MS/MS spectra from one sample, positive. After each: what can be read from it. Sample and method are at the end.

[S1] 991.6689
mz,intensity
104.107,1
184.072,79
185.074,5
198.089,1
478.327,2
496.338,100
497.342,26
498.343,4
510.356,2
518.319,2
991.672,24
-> Composition C48H101N2O14P2+; not identified further. Class: Glycerophospholipids. It comes off at 6.6 min.
Peak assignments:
  184.072 C5H15NO4P+
  991.672 C48H101N2O14P2+ (precursor)

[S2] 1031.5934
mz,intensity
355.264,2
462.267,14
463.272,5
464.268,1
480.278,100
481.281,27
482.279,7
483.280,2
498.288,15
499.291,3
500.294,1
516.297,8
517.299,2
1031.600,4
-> Composition C52H91N2O14S2+; not identified further. Class: Steroids and steroid derivatives. It comes off at 4.2 min.
Chance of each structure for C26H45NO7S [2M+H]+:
  taurohyocholic acid, CC(CCC(=O)NCCS(=O)(=O)O)C1CCC2C3C(O)C(O)C4CC(O)CCC4(C)C3CCC12C, p=30%
  something else, p=70%

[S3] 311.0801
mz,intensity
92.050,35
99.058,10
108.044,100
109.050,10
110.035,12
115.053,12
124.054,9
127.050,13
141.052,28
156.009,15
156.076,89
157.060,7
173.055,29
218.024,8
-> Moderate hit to Sulfadimethoxine, COc1cc(NS(=O)(=O)c2ccc(N)cc2)nc(OC)n1; C12H14N4O4S as [M+H]+. The formula is firmer than the structure. Alternative with the same formula: Sulfadoxine (COc1ncnc(NS(=O)(=O)c2ccc(N)cc2)c1OC). Belongs to Benzenoids > Benzene and substituted derivatives. It comes off at 4.3 min.
Peak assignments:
  92.050 C6H6N+
  108.044 C6H6NO+
  127.050 C5H7N2O2+ (C7H8N2O2S lost)
  156.076 C6H10N3O2+ (C6H5NO2S lost)
  173.055 C6H9N2O4+ (C6H6N2S lost)
  218.024 C6H8N3O4S+ (C6H7N lost)

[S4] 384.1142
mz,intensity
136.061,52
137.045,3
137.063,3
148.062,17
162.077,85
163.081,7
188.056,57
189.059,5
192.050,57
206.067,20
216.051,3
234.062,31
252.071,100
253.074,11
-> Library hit: S-N6-succinyladenosine; C14H17N5O8; [M+H]+; O=C(O)CC(Nc1ncnc2c1ncn2C1OC(CO)C(O)C1O)C(=O)O. Isomers are not excluded. (Purine nucleosides). It comes off at 2.3 min.

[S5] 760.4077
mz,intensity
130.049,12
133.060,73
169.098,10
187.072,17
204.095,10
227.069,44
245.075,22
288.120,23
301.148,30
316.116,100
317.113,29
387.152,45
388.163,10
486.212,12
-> Unassigned. It comes off at 3.6 min.

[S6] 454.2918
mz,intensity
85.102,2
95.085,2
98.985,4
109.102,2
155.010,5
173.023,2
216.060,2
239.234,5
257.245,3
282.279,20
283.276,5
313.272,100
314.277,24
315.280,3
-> Level 3: LPE 16:0 | C21H44NO7P | [M+H]+. It comes off at 6.6 min.
Peak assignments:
  155.010 C3H8O5P+
  282.279 C18H36NO+ (C3H9O6P lost)
  313.272 C19H37O3+ (C2H8NO4P lost)

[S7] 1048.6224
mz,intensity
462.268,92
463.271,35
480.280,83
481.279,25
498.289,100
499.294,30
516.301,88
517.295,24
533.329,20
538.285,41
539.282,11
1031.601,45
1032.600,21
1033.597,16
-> Composition C52H94N3O14S2+; not identified further. Another ion of the same compound would help confirm this. It comes off at 4.6 min.

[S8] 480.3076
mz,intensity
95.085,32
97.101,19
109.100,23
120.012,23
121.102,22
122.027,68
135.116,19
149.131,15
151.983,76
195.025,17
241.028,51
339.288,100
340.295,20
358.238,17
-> Lipid: LPE 18:1 (C23H46NO7P, [M+H]+). It comes off at 6.6 min.
Peak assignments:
  95.085 C7H11+
  97.101 C7H13+
  109.100 C8H13+
  121.102 C9H13+
  135.116 C10H15+
  149.131 C11H17+
  339.288 C21H39O3+ (C2H8NO4P lost)
  358.238 C22H32NO3+ (CH15O4P lost)

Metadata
Organism or sample type: Mus musculus
Instrument: maXis
Treatment: gavage of Glycocholic acid
Material: jejunum
Method: C18 reverse phase, ESI positive, maXis Impact HD
Extract: methanol-water (7:3)
Health: healthy
Background: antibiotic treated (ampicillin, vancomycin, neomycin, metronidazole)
Project: Antibiotic Mice All Tissue
MassIVE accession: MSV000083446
